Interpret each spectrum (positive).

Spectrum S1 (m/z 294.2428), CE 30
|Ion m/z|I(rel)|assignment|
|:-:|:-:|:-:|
|277.216|1000|C18H29O2+|
|294.243|721|C18H32NO2+ (precursor)|
|81.070|209|C6H9+|
|67.055|184|C5H7+|
|259.206|181|C18H27O+|
|69.071|172|C5H9+|
|93.070|162|C7H9+|
|179.143|159|C12H19O+|
|95.086|159|C7H11+|
|121.102|137|C9H13+|
|107.086|137|C8H11+|
|133.101|128|C10H13+|
|57.071|127|C4H9+|
|153.127|127|C10H17O+|
|83.086|125|C6H11+|
|109.101|120|C8H13+|
|55.055|119|C4H7+|
|79.055|118|C6H7+|
What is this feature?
The ion is C18H32NO2+. Confidence 1.00.

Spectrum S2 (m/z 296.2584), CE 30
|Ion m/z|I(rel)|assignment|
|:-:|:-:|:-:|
|279.232|1000|C18H31O2+|
|57.071|580|C4H9+|
|296.258|535|C18H34NO2+ (precursor)|
|81.070|462|C6H9+|
|127.112|412|C8H15O+|
|95.086|397|C7H11+|
|67.055|322|C5H7+|
|135.117|302|C10H15+|
|261.221|290|C18H29O+|
|109.101|287|C8H13+|
|153.127|282|C10H17O+|
|141.127|271|C9H17O+|
|121.101|255|C9H13+|
|69.071|234|C5H9+|
|71.086|211|C5H11+|
|233.226|208|C17H29+|
|93.070|196|C7H9+|
|83.086|195|C6H11+|
Annotation?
The ion is C18H34NO2+. Confidence 0.98.

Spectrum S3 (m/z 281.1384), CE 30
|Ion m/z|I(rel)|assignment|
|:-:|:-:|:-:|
|135.081|1000|C9H11O+|
|107.086|594|C8H11+|
|69.034|365|C4H5O+|
|133.065|268|C9H9O+|
|264.240|256||
|81.070|240|C6H9+|
|246.230|207||
|95.086|175|C7H11+|
|85.029|172|C4H5O2+|
|69.071|160|C5H9+|
|57.034|150|C3H5O+|
|55.055|146|C4H7+|
|83.050|131|C5H7O+|
|119.086|130|C9H11+|
|61.029|129|C2H5O2+|
|67.055|128|C5H7+|
|91.040|126|C3H7O3+|
|129.055|122|C6H9O3+|
Best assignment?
The ion is C15H21O5+. Confidence 1.00.
Ranked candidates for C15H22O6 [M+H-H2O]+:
  Cc1ccc(C2OC(CO)C(O)C(C(O)CO)O2)cc1C (18%)
  Cc1ccc(C2OCC(O)C(C(O)C(O)CO)O2)cc1C (8%)
  none of these (74%)

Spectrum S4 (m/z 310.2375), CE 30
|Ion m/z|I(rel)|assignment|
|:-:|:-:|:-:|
|293.211|1000|C18H29O3+|
|275.201|859|C18H27O2+|
|292.227|684|C18H30NO2+|
|310.238|550|C18H32NO3+ (precursor)|
|247.206|314|C17H27O+|
|81.070|277|C6H9+|
|57.071|271|C4H9+|
|67.055|208|C5H7+|
|93.070|198|C7H9+|
|95.086|193|C7H11+|
|109.102|190|C8H13+|
|149.096|169|C10H13O+|
|257.190|154||
|95.050|152|C6H7O+|
|127.112|146|C8H15O+|
|83.086|145|C6H11+|
|170.118|136|C9H16NO2+|
|163.112|132|C11H15O+|
What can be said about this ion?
The ion is C18H32NO3+. Confidence 1.00.

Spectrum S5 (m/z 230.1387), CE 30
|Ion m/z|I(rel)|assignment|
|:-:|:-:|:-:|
|121.101|1000|C9H13+|
|149.096|658|C10H13O+|
|167.107|611|C10H15O2+|
|131.086|365|C10H11+|
|107.086|333|C8H11+|
|93.070|244|C7H9+|
|177.091|215|C11H13O2+|
|133.065|197|C9H9O+|
|79.055|170|C6H7+|
|184.133|152|C10H18NO2+|
|195.102|146|C11H15O3+|
|81.071|138|C6H9+|
|67.055|126|C5H7+|
|139.112|125|C9H15O+|
|107.050|119|C7H7O+|
|185.117|109|C10H17O3+|
|230.140|98|C11H20NO4+ (precursor)|
|83.050|86|C5H7O+|
Best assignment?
The ion is C11H20NO4+. Confidence 0.99.

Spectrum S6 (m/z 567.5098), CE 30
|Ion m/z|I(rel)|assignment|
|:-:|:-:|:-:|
|567.509|1000|C34H67N2O4+ (precursor)|
|74.061|807|C3H8NO+|
|86.061|765|C4H8NO+|
|282.243|446|C17H32NO2+|
|226.216|355|C14H28NO+|
|209.190|349|C14H25O+|
|294.242|283||
|538.483|264|C33H64NO4+|
|549.499|261||
|85.077|202|C4H9N2+|
|69.071|187|C5H9+|
|300.253|178||
|293.258|162|C18H33N2O+|
|550.482|125||
|97.101|120|C7H13+|
|121.101|103|C9H13+|
|312.253|98|C18H34NO3+|
|244.227|97|C14H30NO2+|
Identity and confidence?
The ion is C34H67N2O4+. Confidence 0.96.

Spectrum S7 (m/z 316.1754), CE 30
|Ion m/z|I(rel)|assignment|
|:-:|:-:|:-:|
|135.080|1000|C9H11O+|
|102.092|740||
|165.076|681|C6H13O5+|
|216.123|610|C10H18NO4+|
|69.034|520|C4H5O+|
|107.086|416|C8H11+|
|129.055|348|C6H9O3+|
|95.086|340|C7H11+|
|159.065|304|C7H11O4+|
|83.050|298|C5H7O+|
|81.070|295|C6H9+|
|147.065|217|C6H11O4+|
|111.044|202|C6H7O2+|
|85.029|187|C4H5O2+|
|83.086|186|C6H11+|
|69.070|178|C5H9+|
|176.091|178|C7H14NO4+|
|67.055|171|C5H7+|
Identity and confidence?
The ion is C15H26NO6+. Confidence 0.96.

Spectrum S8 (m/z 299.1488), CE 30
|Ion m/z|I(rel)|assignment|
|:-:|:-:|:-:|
|135.080|1000|C9H11O+|
|69.034|867|C4H5O+|
|107.086|506|C8H11+|
|129.055|476|C6H9O3+|
|83.050|287|C5H7O+|
|147.065|250|C6H11O4+|
|111.044|228|C6H7O2+|
|165.076|216|C6H13O5+|
|85.029|213|C4H5O2+|
|103.039|83|C4H7O3+|
|87.045|81|C4H7O2+|
|61.029|71|C2H5O2+|
|57.034|71|C3H5O+|
|119.086|65|C9H11+|
|99.044|63|C5H7O2+|
|71.050|60|C4H7O+|
|55.055|53|C4H7+|
|81.034|43|C5H5O+|
Identity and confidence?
Likely formula C15H22O6 ([M+H]+, ion C15H23O6+). Confidence 0.98.
Ranked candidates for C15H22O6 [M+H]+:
  Cc1ccc(C2OCC(O)C(C(O)C(O)CO)O2)cc1C (14%)
  Cc1ccc(C2OC(CO)C(O)C(C(O)CO)O2)cc1C (11%)
  Cc1ccc(C2OCC(O)C(C(O)C(O)CO)O2)c(C)c1 (5%)
  none of these (70%)

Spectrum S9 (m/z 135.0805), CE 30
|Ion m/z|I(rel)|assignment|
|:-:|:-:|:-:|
|107.086|1000|C8H11+|
|91.055|174|C7H7+|
|105.070|147|C8H9+|
|109.065|71|C7H9O+|
|135.081|64|C9H11O+ (precursor)|
|79.055|52|C6H7+|
What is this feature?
The ion is C9H11O+. Class: Benzene and substituted derivatives. Confidence 1.00.

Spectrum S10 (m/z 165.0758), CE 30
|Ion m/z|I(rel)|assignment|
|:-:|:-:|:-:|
|69.034|1000|C4H5O+|
|83.050|387|C5H7O+|
|85.029|349|C4H5O2+|
|111.044|200|C6H7O2+|
|129.055|170|C6H9O3+|
|103.039|165|C4H7O3+|
|57.034|116|C3H5O+|
|61.029|96|C2H5O2+|
|55.055|85|C4H7+|
|71.050|68|C4H7O+|
|87.045|61|C4H7O2+|
|147.065|58|C6H11O4+|
|73.029|55|C3H5O2+|
|55.019|51|C3H3O+|
|81.034|47|C5H5O+|
Best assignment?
The ion is C6H13O5+. Class: Organooxygen compounds. Confidence 1.00.

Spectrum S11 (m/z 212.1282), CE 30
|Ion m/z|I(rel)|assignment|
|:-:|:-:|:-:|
|149.096|1000|C10H13O+|
|167.107|473|C10H15O2+|
|121.101|435|C9H13+|
|131.086|301|C10H11+|
|93.070|261|C7H9+|
|81.070|204|C6H9+|
|107.086|157|C8H11+|
|195.101|135|C11H15O3+|
|79.055|126|C6H7+|
|212.128|111|C11H18NO3+ (precursor)|
|177.091|90|C11H13O2+|
|69.070|86|C5H9+|
|139.112|74|C9H15O+|
|105.070|74|C8H9+|
|67.055|62|C5H7+|
|95.086|53|C7H11+|
|107.050|50|C7H7O+|
|91.055|43|C7H7+|
Annotation?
The ion is C11H18NO3+. Confidence 0.99.

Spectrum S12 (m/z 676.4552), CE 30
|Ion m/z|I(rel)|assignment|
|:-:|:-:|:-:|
|521.420|1000|C32H57O5+|
|184.073|872|C5H15NO4P+|
|676.455|338|C35H67NO9P+ (precursor)|
|95.086|260|C7H11+|
|81.070|253|C6H9+|
|58.066|221|C3H8N+|
|86.097|153|C5H12N+|
|67.055|110|C5H7+|
|69.070|91|C5H9+|
|125.000|79|C2H6O4P+|
|83.086|66|C6H11+|
|147.117|62|C11H15+|
|121.101|51|C9H13+|
|97.102|50|C7H13+|
|85.065|48|C5H9O+|
|109.101|43|C8H13+|
|55.055|41|C4H7+|
Identity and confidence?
Likely formula C35H66NO9P ([M+H]+, ion C35H67NO9P+). Class: Glycerophospholipids. Confidence 0.89.
